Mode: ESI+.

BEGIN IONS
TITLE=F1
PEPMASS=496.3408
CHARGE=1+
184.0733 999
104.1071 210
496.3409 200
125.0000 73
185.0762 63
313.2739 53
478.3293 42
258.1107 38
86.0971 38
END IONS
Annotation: [M+H]+ of LPC 16:0, C24H50NO7P (rule-based lipid annotation). Eluted at 7.0 min.
Fragment ions: 496.3409 = precursor | 478.3293 = C24H49NO6P+ (loss of H2O) | 313.2739 = C19H37O3+ | 184.0733 = C5H15NO4P+ | 125.0000 = C2H6O4P+ | 104.1071 = C5H14NO+

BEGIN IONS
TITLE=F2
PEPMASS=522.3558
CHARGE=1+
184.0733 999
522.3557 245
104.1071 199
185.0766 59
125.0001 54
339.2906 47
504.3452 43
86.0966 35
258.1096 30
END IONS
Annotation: lysophosphatidylcholine; LPC 18:1; C26H52NO7P; [M+H]+. The chain is known only by its carbons and double bonds. Eluted at 7.2 min.
Fragment ions: 522.3557 = precursor | 504.3452 = C26H51NO6P+ (loss of H2O) | 339.2906 = C21H39O3+ | 184.0733 = C5H15NO4P+ | 125.0001 = C2H6O4P+ | 104.1071 = C5H14NO+

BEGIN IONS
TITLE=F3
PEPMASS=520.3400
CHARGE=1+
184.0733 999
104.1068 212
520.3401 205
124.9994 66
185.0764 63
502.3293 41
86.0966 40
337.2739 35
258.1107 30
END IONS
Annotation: Fragments are those of a lysophosphatidylcholine. Mass fits LPC 18:2, C26H50NO7P, as [M+H]+. Eluted at 6.8 min.
Fragment ions: 520.3401 = precursor | 502.3293 = C26H49NO6P+ (loss of H2O) | 184.0733 = C5H15NO4P+ | 124.9994 = C2H6O4P+ | 104.1068 = C5H14NO+

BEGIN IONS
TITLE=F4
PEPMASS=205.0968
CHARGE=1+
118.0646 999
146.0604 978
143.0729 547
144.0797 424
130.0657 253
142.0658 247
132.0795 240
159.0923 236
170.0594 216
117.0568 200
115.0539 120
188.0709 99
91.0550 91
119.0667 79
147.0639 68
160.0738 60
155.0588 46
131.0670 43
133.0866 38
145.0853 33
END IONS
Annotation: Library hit: Tryptophan; C11H12N2O2; [M+H]+; NC(Cc1c[nH]c2ccccc12)C(=O)O. Stereochemistry is not determined. Belongs to Organoheterocyclic compounds / Indoles and derivatives. Eluted at 0.9 min.
Fragment ions: 188.0709 = C11H10NO2+ (loss of NH3) | 170.0594 = C11H8NO+ (loss of H2O + NH3) | 159.0923 = C10H11N2+ tryptophan immonium | 146.0604 = C9H8NO+ (loss of C2H5NO) | 144.0797 = C10H10N+ (loss of CH3NO2) | 143.0729 = C10H9N+• | 142.0658 = C10H8N+ (loss of CH5NO2) | 130.0657 = C9H8N+ indolylmethyl (quinolinium) | 118.0646 = C8H8N+ (piece *c1c[nH]c2ccccc12) | 117.0568 = C8H7N+• | 115.0539 = C9H7+ (loss of C2H6N2O2) | 91.0550 = C7H7+

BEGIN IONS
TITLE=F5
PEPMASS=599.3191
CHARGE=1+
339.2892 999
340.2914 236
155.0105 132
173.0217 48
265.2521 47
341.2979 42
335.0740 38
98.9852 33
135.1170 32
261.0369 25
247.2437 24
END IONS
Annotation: Likely formula C27H51O12P ([M+H]+, ion C27H52O12P+). Likely class: Glycerophospholipids. Eluted at 6.9 min.
Fragment ions: 339.2892 = C21H39O3+ | 265.2521 = C18H33O+ | 173.0217 = C3H10O6P+ | 155.0105 = C3H8O5P+

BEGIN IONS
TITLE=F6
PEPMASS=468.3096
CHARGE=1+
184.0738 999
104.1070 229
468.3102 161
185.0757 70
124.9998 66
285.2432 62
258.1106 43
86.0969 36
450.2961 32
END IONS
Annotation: Level 3: LPC 14:0 | C22H46NO7P | [M+H]+. Branching and the place of the chain on the backbone are not determined. Eluted at 6.4 min.
Fragment ions: 468.3102 = precursor | 285.2432 = C17H33O3+ | 258.1106 = C8H21NO6P+ | 184.0738 = C5H15NO4P+ | 124.9998 = C2H6O4P+ | 104.1070 = C5H14NO+

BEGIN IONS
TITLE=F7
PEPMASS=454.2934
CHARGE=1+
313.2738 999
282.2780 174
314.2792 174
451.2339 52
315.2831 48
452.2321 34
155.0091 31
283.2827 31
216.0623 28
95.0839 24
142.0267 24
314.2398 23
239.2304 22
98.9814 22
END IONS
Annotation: LPE 16:0, C21H44NO7P, [M+H]+; lysophosphatidylethanolamine by its class-specific fragments. Eluted at 7.0 min.
Fragment ions: 313.2738 = C19H37O3+ | 282.2780 = C18H36NO+

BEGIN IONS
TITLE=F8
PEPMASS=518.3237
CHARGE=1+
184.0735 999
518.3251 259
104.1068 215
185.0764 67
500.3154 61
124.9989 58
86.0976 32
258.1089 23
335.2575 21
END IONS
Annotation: [M+H]+ of LPC 18:3, C26H48NO7P (rule-based lipid annotation). Eluted at 6.5 min.
Fragment ions: 518.3251 = precursor | 500.3154 = C26H47NO6P+ (loss of H2O) | 184.0735 = C5H15NO4P+ | 124.9989 = C2H6O4P+ | 104.1068 = C5H14NO+

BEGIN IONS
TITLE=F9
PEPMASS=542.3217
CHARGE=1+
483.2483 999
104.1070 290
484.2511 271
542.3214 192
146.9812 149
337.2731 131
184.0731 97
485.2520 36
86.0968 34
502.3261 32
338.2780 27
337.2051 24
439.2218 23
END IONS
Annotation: Likely formula C26H50NO7P ([M+Na]+, ion C26H50NNaO7P+). Likely class: Glycerophospholipids. Eluted at 6.8 min.
Fragment ions: 542.3214 = precursor | 483.2483 = C23H41NaO7P+ (loss of C3H9N) | 337.2731 = C21H37O3+ | 146.9812 = C2H5NaO4P+ | 104.1070 = C5H14NO+

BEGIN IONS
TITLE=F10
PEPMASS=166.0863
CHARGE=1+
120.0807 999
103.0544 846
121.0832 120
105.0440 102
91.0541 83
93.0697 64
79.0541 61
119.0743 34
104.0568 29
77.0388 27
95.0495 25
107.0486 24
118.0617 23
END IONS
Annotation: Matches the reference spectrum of Phenylalanine. Formula C9H11NO2, ion [M+H]+, structure NC(Cc1ccccc1)C(=O)O. A positional isomer or stereoisomer could give the same spectrum. Belongs to Carboxylic acids and derivatives. Eluted at 0.6 min.
Fragment ions: 120.0807 = C8H10N+ phenylalanine immonium | 103.0544 = C8H7+ (loss of CH5NO2) | 95.0495 = C6H7O+ (loss of C3H5NO) | 93.0697 = C7H9+ (piece *Cc1ccccc1) | 91.0541 = C7H7+ benzyl/tropylium | 79.0541 = C6H7+ (piece *c1ccccc1)

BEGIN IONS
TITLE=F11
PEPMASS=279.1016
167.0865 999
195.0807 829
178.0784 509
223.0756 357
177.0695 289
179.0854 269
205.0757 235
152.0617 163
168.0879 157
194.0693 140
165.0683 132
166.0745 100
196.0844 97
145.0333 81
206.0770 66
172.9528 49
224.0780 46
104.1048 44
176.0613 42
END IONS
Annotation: Unknown. Eluted at 7.0 min.

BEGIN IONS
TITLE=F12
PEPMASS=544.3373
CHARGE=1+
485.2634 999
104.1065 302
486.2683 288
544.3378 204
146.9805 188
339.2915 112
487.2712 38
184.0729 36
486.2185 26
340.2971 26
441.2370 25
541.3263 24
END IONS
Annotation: Likely formula C26H52NO7P ([M+Na]+, ion C26H52NNaO7P+). Likely class: Glycerophospholipids. Eluted at 7.2 min.
Fragment ions: 544.3378 = precursor | 485.2634 = C23H43NaO7P+ (loss of C3H9N) | 339.2915 = C24H37N+• | 104.1065 = C5H14NO+

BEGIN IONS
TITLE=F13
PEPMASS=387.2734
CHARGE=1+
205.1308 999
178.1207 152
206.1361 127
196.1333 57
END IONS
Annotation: Ion formula C20H36N4NaO2+; adduct and structure open. Eluted at 4.1 min.
Fragment ions: 205.1308 = C10H18N2NaO+ | 196.1333 = C11H18NO2+ | 178.1207 = C9H17NNaO+

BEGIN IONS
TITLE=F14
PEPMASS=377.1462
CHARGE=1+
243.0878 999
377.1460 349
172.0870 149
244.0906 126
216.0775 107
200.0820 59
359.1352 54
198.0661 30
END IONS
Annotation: Putatively Riboflavin (C17H20N4O6, [M+H]+): Cc1cc2nc3c(=O)[nH]c(=O)nc-3n(CC(O)C(O)C(O)CO)c2cc1C A positional isomer or stereoisomer could give the same spectrum. (Pteridines and derivatives). Eluted at 3.3 min.
Fragment ions: 377.1460 = precursor | 359.1352 = C17H19N4O5+ (loss of H2O) | 243.0878 = C12H11N4O2+ (piece *n1c2nc(=O)[nH]c(=O)c-2nc2cc(C)c(C)cc21) | 200.0820 = C11H10N3O+ | 198.0661 = C11H8N3O+ | 172.0870 = C10H10N3+

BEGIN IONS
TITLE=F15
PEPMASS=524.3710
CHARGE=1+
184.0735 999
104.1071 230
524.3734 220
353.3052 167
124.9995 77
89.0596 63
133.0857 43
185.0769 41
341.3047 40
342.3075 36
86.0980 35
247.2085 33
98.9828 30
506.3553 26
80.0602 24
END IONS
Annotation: Fragments are those of a lysophosphatidylcholine. Mass fits LPC 18:0, C26H54NO7P, as [M+H]+. Branching and the place of the chain on the backbone are not determined. Eluted at 7.7 min.
Fragment ions: 524.3734 = precursor | 353.3052 = C22H41O3+ | 184.0735 = C5H15NO4P+ | 124.9995 = C2H6O4P+ | 104.1071 = C5H14NO+

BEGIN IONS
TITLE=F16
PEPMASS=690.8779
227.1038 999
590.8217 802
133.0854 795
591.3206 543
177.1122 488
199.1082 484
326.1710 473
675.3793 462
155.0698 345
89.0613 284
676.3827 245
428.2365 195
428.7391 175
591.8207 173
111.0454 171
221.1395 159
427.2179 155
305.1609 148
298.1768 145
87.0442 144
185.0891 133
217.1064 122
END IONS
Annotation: Unknown. Eluted at 3.9 min.

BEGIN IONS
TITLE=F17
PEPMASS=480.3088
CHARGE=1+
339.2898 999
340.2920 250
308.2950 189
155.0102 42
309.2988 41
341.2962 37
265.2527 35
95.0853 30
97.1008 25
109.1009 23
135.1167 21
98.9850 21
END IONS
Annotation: Lipid: LPE 18:1 (C23H46NO7P, [M+H]+). Double-bond position and branching are not determined. Eluted at 7.1 min.
Fragment ions: 339.2898 = C21H39O3+ | 308.2950 = C20H38NO+ | 155.0102 = C3H8O5P+

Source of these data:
Source given for the study: food metagenome
Acquired on: maXis
Method: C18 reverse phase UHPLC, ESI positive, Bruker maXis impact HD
Extract: ethanol-water (9:1)
Material: Infant_formula_NFS
Setting: liquid
Food category: food_source_plant
Dataset: GFOP - Food - Beverage - Data set 1
Tags: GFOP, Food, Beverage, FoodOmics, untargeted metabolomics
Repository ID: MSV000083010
